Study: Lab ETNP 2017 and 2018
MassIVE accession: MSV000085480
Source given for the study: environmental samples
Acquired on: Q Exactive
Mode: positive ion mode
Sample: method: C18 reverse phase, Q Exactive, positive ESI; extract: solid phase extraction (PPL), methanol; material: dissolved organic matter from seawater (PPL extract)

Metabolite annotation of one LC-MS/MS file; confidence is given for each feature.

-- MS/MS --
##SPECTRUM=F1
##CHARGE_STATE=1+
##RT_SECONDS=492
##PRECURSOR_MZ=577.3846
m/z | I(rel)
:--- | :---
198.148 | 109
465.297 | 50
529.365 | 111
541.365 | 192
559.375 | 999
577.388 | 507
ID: Tentative composition C32H53N2O7+.
Peak assignments: 198.148 C11H20NO2+; 465.297 C25H41N2O6+; 529.365 C31H49N2O5+; 541.365 C32H49N2O5+; 559.375 C32H51N2O6+; 577.388 C32H53N2O7+ precursor

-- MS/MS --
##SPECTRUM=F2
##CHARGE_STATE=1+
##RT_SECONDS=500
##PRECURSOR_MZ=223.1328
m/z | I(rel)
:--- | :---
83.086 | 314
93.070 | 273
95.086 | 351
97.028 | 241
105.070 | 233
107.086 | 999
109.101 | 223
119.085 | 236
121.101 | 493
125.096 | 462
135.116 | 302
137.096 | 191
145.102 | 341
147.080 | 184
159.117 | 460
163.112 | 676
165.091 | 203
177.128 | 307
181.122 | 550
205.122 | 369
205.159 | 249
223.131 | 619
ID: Unknown.

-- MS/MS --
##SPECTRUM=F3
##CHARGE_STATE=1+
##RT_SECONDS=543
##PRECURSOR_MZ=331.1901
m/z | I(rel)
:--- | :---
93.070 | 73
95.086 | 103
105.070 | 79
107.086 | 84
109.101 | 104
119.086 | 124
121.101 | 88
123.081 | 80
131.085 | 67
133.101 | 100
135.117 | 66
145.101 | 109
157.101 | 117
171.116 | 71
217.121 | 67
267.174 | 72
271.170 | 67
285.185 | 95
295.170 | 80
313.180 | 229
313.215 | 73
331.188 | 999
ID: No confident match or formula.

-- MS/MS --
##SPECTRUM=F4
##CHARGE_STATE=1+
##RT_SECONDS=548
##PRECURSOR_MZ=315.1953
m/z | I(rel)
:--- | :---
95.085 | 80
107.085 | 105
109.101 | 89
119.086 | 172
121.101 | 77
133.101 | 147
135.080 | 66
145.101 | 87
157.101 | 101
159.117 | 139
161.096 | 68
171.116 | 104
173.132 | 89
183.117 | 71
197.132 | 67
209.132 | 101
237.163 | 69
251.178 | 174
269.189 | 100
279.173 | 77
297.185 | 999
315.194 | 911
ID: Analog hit: Iloprost | CC#CCC(C)C(O)C=CC1C(O)CC2CC(=CCCCC(=O)O)CC21 | [M+H-H2O]+ | delta -28.0313 | -C2H4. That gives C20H27O3+. Treat the relationship as a lead only.
Peak assignments: 95.085 C7H11+; 107.085 C8H11+; 109.101 C8H13+; 119.086 C9H11+; 121.101 C9H13+; 133.101 C10H13+; 135.080 C9H11O+; 145.101 C11H13+; 157.101 C12H13+; 159.117 C12H15+; 161.096 C11H13O+; 171.116 C13H15+; 183.117 C14H15+; 197.132 C15H17+; 209.132 C16H17+; 297.185 C20H25O2+; 315.194 C20H27O3+ precursor

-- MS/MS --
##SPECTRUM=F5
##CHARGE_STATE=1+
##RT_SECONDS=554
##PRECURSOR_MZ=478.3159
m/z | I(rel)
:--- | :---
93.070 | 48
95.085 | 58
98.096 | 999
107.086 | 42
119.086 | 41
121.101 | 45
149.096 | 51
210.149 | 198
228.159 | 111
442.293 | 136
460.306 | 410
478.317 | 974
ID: Composition C27H44NO6+; not identified further.
Peak assignments: 93.070 C7H9+; 95.085 C7H11+; 98.096 C6H12N+; 107.086 C8H11+; 119.086 C9H11+; 121.101 C9H13+; 149.096 C10H13O+; 210.149 C12H20NO2+; 228.159 C12H22NO3+; 460.306 C27H42NO5+; 478.317 C27H44NO6+ precursor

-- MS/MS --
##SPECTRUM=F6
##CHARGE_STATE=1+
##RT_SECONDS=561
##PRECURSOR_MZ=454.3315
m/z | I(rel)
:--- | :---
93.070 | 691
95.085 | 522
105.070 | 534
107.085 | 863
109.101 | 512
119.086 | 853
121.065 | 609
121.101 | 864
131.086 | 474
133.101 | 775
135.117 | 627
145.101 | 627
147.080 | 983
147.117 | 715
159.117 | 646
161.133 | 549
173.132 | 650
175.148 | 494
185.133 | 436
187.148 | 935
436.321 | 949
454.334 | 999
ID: Composition C29H44NO3+; not identified further.
Peak assignments: 93.070 C7H9+; 95.085 C7H11+; 105.070 C8H9+; 107.085 C8H11+; 109.101 C8H13+; 119.086 C9H11+; 121.065 C8H9O+; 121.101 C9H13+; 131.086 C10H11+; 133.101 C10H13+; 135.117 C10H15+; 145.101 C11H13+; 147.080 C10H11O+; 147.117 C11H15+; 159.117 C12H15+; 161.133 C12H17+; 173.132 C13H17+; 175.148 C13H19+; 185.133 C14H17+; 187.148 C14H19+; 436.321 C29H42NO2+; 454.334 C29H44NO3+ precursor

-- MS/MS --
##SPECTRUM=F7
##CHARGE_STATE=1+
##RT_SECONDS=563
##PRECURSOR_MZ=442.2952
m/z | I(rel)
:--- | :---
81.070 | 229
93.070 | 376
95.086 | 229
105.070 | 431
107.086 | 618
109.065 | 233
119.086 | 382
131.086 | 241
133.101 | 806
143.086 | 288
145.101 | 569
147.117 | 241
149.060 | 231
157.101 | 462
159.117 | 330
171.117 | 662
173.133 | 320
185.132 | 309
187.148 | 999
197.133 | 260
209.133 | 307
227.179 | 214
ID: Composition C27H40NO4+; not identified further.
Peak assignments: 81.070 C6H9+; 93.070 C7H9+; 95.086 C7H11+; 105.070 C8H9+; 107.086 C8H11+; 109.065 C7H9O+; 119.086 C9H11+; 131.086 C10H11+; 133.101 C10H13+; 143.086 C11H11+; 145.101 C11H13+; 147.117 C11H15+; 149.060 C9H9O2+; 157.101 C12H13+; 159.117 C12H15+; 171.117 C13H15+; 173.133 C13H17+; 185.132 C14H17+; 187.148 C14H19+; 197.133 C15H17+; 209.133 C16H17+; 227.179 C17H23+

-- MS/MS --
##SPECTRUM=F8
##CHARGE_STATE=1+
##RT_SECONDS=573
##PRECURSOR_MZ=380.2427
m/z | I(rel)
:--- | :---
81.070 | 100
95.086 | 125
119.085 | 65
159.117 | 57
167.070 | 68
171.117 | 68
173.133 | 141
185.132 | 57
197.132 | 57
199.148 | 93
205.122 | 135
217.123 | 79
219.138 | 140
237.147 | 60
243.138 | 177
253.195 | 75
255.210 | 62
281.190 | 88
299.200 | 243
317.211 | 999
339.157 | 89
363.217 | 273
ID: Tentative composition C21H34NO5+.
Peak assignments: 81.070 C6H9+; 95.086 C7H11+; 119.085 C9H11+; 159.117 C12H15+; 167.070 C9H11O3+; 171.117 C13H15+; 173.133 C13H17+; 185.132 C14H17+; 197.132 C15H17+; 199.148 C15H19+; 205.122 C13H17O2+; 217.123 C14H17O2+; 219.138 C14H19O2+; 253.195 C19H25+; 255.210 C19H27+; 281.190 C20H25O+; 299.200 C20H27O2+; 317.211 C20H29O3+; 363.217 C21H31O5+

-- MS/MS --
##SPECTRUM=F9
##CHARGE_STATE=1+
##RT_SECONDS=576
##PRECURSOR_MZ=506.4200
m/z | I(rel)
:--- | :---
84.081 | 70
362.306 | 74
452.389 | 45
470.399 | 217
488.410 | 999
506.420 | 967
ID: Composition C31H56NO4+; not identified further.
Peak assignments: 84.081 C5H10N+; 362.306 C23H40NO2+; 452.389 C31H50NO+; 470.399 C31H52NO2+; 488.410 C31H54NO3+; 506.420 C31H56NO4+ precursor

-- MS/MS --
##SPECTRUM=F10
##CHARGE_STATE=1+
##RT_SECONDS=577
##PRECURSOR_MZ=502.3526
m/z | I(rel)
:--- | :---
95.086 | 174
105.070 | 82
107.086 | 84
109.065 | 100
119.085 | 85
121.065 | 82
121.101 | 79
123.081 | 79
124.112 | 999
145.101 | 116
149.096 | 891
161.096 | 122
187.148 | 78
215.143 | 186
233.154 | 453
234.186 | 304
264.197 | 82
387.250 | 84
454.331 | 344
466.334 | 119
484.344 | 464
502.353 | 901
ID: Composition C30H48NO5+; not identified further.
Peak assignments: 95.086 C7H11+; 105.070 C8H9+; 107.086 C8H11+; 109.065 C7H9O+; 119.085 C9H11+; 121.065 C8H9O+; 121.101 C9H13+; 123.081 C8H11O+; 124.112 C8H14N+; 145.101 C11H13+; 149.096 C10H13O+; 161.096 C11H13O+; 187.148 C14H19+; 215.143 C15H19O+; 233.154 C15H21O2+; 234.186 C15H24NO+; 264.197 C16H26NO2+; 454.331 C29H44NO3+; 502.353 C30H48NO5+ precursor

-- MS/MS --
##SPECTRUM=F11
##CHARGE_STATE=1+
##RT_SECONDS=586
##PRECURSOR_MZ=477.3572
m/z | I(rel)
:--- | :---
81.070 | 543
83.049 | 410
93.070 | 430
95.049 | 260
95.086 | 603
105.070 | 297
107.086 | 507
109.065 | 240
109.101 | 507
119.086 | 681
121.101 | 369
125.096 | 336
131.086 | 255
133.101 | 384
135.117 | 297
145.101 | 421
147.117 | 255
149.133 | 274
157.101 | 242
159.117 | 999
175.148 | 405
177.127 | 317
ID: Composition C29H49O5+; not identified further.
Peak assignments: 81.070 C6H9+; 83.049 C5H7O+; 93.070 C7H9+; 95.049 C6H7O+; 95.086 C7H11+; 105.070 C8H9+; 107.086 C8H11+; 109.065 C7H9O+; 109.101 C8H13+; 119.086 C9H11+; 121.101 C9H13+; 125.096 C8H13O+; 131.086 C10H11+; 133.101 C10H13+; 135.117 C10H15+; 145.101 C11H13+; 147.117 C11H15+; 149.133 C11H17+; 157.101 C12H13+; 159.117 C12H15+; 175.148 C13H19+; 177.127 C12H17O+

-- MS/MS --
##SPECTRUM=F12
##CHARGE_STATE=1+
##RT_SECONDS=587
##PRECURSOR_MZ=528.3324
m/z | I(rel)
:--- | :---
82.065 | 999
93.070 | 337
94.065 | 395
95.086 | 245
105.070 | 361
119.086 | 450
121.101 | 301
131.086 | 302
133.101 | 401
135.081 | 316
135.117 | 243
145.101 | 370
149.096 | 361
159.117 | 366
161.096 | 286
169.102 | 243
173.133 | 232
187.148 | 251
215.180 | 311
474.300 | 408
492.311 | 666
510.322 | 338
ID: Composition C31H46NO6+; not identified further.
Peak assignments: 82.065 C5H8N+; 93.070 C7H9+; 94.065 C6H8N+; 95.086 C7H11+; 105.070 C8H9+; 119.086 C9H11+; 121.101 C9H13+; 131.086 C10H11+; 133.101 C10H13+; 135.081 C9H11O+; 135.117 C10H15+; 145.101 C11H13+; 149.096 C10H13O+; 159.117 C12H15+; 161.096 C11H13O+; 169.102 C13H13+; 173.133 C13H17+; 187.148 C14H19+; 215.180 C16H23+; 474.300 C31H40NO3+; 492.311 C31H42NO4+; 510.322 C31H44NO5+

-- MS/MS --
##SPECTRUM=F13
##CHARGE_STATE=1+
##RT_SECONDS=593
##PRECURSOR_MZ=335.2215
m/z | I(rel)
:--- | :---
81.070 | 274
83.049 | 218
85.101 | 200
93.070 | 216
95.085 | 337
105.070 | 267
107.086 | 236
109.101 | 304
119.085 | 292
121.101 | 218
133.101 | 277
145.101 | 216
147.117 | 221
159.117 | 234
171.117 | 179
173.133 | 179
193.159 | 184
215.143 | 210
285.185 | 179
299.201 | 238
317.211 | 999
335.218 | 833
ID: No confident match or formula.

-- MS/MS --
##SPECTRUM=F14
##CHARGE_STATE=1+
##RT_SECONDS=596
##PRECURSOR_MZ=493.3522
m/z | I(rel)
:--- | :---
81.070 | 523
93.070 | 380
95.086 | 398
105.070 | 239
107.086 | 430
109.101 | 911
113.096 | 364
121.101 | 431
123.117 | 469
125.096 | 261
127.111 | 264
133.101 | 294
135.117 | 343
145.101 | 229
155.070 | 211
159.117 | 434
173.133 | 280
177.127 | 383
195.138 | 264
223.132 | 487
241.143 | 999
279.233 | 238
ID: Composition C29H49O6+; not identified further.
Peak assignments: 81.070 C6H9+; 93.070 C7H9+; 95.086 C7H11+; 105.070 C8H9+; 107.086 C8H11+; 109.101 C8H13+; 113.096 C7H13O+; 121.101 C9H13+; 123.117 C9H15+; 125.096 C8H13O+; 127.111 C8H15O+; 133.101 C10H13+; 135.117 C10H15+; 145.101 C11H13+; 155.070 C8H11O3+; 159.117 C12H15+; 173.133 C13H17+; 177.127 C12H17O+; 195.138 C12H19O2+; 223.132 C13H19O3+; 241.143 C13H21O4+

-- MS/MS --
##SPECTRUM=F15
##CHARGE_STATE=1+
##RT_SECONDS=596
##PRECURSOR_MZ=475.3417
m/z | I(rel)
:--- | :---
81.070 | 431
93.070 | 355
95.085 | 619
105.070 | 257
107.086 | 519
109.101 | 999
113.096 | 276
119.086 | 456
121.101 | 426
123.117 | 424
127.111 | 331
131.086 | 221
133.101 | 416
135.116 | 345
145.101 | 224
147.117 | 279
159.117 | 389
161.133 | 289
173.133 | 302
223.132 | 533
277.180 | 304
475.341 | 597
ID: Composition C29H47O5+; not identified further.
Peak assignments: 81.070 C6H9+; 93.070 C7H9+; 95.085 C7H11+; 105.070 C8H9+; 107.086 C8H11+; 109.101 C8H13+; 113.096 C7H13O+; 119.086 C9H11+; 121.101 C9H13+; 123.117 C9H15+; 127.111 C8H15O+; 131.086 C10H11+; 133.101 C10H13+; 135.116 C10H15+; 145.101 C11H13+; 147.117 C11H15+; 159.117 C12H15+; 161.133 C12H17+; 173.133 C13H17+; 223.132 C13H19O3+; 277.180 C17H25O3+; 475.341 C29H47O5+ precursor

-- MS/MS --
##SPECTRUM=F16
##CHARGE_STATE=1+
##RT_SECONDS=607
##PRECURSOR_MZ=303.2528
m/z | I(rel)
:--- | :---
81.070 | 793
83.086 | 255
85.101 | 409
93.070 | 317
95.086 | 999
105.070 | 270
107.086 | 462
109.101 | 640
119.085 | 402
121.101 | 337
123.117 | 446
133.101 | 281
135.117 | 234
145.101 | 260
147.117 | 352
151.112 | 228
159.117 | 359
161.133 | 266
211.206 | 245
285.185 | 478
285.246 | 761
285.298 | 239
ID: Likely formula C17H34O4 ([M+H]+, ion C17H35O4+).
Peak assignments: 81.070 C6H9+; 83.086 C6H11+; 85.101 C6H13+; 93.070 C7H9+; 95.086 C7H11+; 105.070 C8H9+; 107.086 C8H11+; 109.101 C8H13+; 119.085 C9H11+; 121.101 C9H13+; 123.117 C9H15+; 133.101 C10H13+; 135.117 C10H15+; 145.101 C11H13+; 147.117 C11H15+; 151.112 C10H15O+; 159.117 C12H15+; 161.133 C12H17+; 211.206 C14H27O+

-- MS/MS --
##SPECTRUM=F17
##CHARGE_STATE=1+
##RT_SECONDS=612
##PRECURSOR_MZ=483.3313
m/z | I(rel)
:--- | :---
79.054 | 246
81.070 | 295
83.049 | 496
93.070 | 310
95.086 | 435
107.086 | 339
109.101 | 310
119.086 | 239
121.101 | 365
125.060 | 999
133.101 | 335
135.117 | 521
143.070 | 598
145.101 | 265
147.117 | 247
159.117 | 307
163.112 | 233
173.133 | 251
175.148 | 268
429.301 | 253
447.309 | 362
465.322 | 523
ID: Composition C27H47O7+; not identified further.
Peak assignments: 79.054 C6H7+; 81.070 C6H9+; 83.049 C5H7O+; 93.070 C7H9+; 95.086 C7H11+; 107.086 C8H11+; 109.101 C8H13+; 119.086 C9H11+; 121.101 C9H13+; 125.060 C7H9O2+; 133.101 C10H13+; 135.117 C10H15+; 143.070 C7H11O3+; 145.101 C11H13+; 147.117 C11H15+; 159.117 C12H15+; 163.112 C11H15O+; 173.133 C13H17+; 175.148 C13H19+; 429.301 C27H41O4+; 447.309 C27H43O5+; 465.322 C27H45O6+

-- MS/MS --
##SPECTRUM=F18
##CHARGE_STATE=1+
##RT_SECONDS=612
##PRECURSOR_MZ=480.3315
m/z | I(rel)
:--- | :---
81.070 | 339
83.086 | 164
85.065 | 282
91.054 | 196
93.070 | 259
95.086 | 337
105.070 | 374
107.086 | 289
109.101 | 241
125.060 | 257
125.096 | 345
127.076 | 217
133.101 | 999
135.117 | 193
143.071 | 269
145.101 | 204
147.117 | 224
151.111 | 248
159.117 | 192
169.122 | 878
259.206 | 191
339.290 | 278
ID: Composition C27H46NO6+; not identified further.
Peak assignments: 81.070 C6H9+; 83.086 C6H11+; 85.065 C5H9O+; 91.054 C7H7+; 93.070 C7H9+; 95.086 C7H11+; 105.070 C8H9+; 107.086 C8H11+; 109.101 C8H13+; 125.060 C7H9O2+; 125.096 C8H13O+; 127.076 C7H11O2+; 133.101 C10H13+; 135.117 C10H15+; 143.071 C7H11O3+; 145.101 C11H13+; 147.117 C11H15+; 151.111 C10H15O+; 159.117 C12H15+; 169.122 C10H17O2+; 259.206 C18H27O+; 339.290 C21H39O3+

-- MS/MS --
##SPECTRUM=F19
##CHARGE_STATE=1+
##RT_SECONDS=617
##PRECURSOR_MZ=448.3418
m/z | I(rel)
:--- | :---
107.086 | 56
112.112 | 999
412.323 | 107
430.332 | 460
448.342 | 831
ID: Composition C27H46NO4+; not identified further. Class: Steroids and steroid derivatives.
Peak assignments: 107.086 C8H11+; 112.112 C7H14N+; 430.332 C27H44NO3+; 448.342 C27H46NO4+ precursor

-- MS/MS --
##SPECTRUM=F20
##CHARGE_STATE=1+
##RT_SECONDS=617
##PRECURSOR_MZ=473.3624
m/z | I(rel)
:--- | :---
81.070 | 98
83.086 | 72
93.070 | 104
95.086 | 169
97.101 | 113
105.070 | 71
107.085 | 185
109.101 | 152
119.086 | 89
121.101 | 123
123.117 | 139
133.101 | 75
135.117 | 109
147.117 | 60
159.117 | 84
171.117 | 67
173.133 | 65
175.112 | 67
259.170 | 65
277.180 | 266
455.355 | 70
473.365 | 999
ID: Composition C30H49O4+; not identified further.
Peak assignments: 81.070 C6H9+; 83.086 C6H11+; 93.070 C7H9+; 95.086 C7H11+; 97.101 C7H13+; 105.070 C8H9+; 107.085 C8H11+; 109.101 C8H13+; 119.086 C9H11+; 121.101 C9H13+; 123.117 C9H15+; 133.101 C10H13+; 135.117 C10H15+; 147.117 C11H15+; 159.117 C12H15+; 171.117 C13H15+; 173.133 C13H17+; 175.112 C12H15O+; 259.170 C17H23O2+; 277.180 C17H25O3+; 473.365 C30H49O4+ precursor

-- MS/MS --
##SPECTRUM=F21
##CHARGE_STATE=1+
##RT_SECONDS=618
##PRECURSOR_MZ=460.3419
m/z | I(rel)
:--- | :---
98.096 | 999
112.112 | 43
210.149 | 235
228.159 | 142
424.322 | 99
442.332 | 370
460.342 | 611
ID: Composition C28H46NO4+; not identified further.
Peak assignments: 98.096 C6H12N+; 112.112 C7H14N+; 210.149 C12H20NO2+; 228.159 C12H22NO3+; 424.322 C28H42NO2+; 442.332 C28H44NO3+; 460.342 C28H46NO4+ precursor

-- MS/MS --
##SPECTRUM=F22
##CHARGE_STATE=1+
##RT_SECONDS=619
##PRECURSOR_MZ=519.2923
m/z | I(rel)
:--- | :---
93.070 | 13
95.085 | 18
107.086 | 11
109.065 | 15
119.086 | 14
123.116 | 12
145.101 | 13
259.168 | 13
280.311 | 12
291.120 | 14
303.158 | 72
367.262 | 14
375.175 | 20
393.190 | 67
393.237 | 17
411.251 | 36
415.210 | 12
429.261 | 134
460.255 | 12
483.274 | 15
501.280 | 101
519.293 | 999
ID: Likely formula C27H44O8 ([M+Na]+, ion C27H44NaO8+).
Peak assignments: 93.070 C7H9+; 95.085 C7H11+; 107.086 C8H11+; 109.065 C7H9O+; 119.086 C9H11+; 123.116 C9H15+; 145.101 C11H13+; 259.168 C15H24NaO2+; 291.120 C14H20NaO5+; 367.262 C23H36NaO2+; 393.190 C21H29O7+; 411.251 C24H36NaO4+; 415.210 C22H32NaO6+; 429.261 C24H38NaO5+; 519.293 C27H44NaO8+ precursor

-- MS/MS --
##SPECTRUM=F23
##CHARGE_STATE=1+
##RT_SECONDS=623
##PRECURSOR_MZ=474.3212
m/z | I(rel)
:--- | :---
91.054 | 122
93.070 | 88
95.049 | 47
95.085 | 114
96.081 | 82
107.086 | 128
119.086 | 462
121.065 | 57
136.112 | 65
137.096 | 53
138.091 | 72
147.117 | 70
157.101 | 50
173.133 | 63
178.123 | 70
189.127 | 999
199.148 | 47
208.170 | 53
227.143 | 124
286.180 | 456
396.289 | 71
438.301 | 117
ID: Composition C28H44NO5+; not identified further.
Peak assignments: 91.054 C7H7+; 93.070 C7H9+; 95.049 C6H7O+; 95.085 C7H11+; 96.081 C6H10N+; 107.086 C8H11+; 119.086 C9H11+; 121.065 C8H9O+; 136.112 C9H14N+; 137.096 C9H13O+; 138.091 C8H12NO+; 147.117 C11H15+; 157.101 C12H13+; 173.133 C13H17+; 178.123 C11H16NO+; 189.127 C13H17O+; 199.148 C15H19+; 208.170 C13H22NO+; 227.143 C16H19O+; 286.180 C18H24NO2+; 396.289 C26H38NO2+; 438.301 C28H40NO3+

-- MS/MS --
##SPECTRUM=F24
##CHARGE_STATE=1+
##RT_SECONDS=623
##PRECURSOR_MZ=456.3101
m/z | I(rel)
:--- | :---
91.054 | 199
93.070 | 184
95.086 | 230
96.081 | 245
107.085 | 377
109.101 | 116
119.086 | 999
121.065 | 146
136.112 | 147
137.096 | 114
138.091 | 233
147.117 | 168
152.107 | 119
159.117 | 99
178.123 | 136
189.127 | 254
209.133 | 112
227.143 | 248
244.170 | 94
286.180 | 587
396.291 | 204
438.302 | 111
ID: Composition C28H42NO4+; not identified further.
Peak assignments: 91.054 C7H7+; 93.070 C7H9+; 95.086 C7H11+; 96.081 C6H10N+; 107.085 C8H11+; 109.101 C8H13+; 119.086 C9H11+; 121.065 C8H9O+; 136.112 C9H14N+; 137.096 C9H13O+; 138.091 C8H12NO+; 147.117 C11H15+; 152.107 C9H14NO+; 159.117 C12H15+; 178.123 C11H16NO+; 189.127 C13H17O+; 209.133 C16H17+; 227.143 C16H19O+; 244.170 C16H22NO+; 286.180 C18H24NO2+; 396.291 C26H38NO2+

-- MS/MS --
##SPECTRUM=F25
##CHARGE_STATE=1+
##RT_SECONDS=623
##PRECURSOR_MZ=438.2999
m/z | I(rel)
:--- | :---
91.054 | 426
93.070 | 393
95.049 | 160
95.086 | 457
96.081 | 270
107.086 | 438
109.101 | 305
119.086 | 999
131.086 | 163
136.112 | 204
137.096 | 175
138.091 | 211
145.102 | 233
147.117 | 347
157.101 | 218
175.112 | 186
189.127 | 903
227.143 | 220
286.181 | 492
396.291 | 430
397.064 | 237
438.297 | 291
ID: Composition C28H40NO3+; not identified further.
Peak assignments: 91.054 C7H7+; 93.070 C7H9+; 95.049 C6H7O+; 95.086 C7H11+; 96.081 C6H10N+; 107.086 C8H11+; 109.101 C8H13+; 119.086 C9H11+; 131.086 C10H11+; 136.112 C9H14N+; 137.096 C9H13O+; 138.091 C8H12NO+; 145.102 C11H13+; 147.117 C11H15+; 157.101 C12H13+; 175.112 C12H15O+; 189.127 C13H17O+; 227.143 C16H19O+; 286.181 C18H24NO2+; 396.291 C26H38NO2+; 438.297 C28H40NO3+ precursor
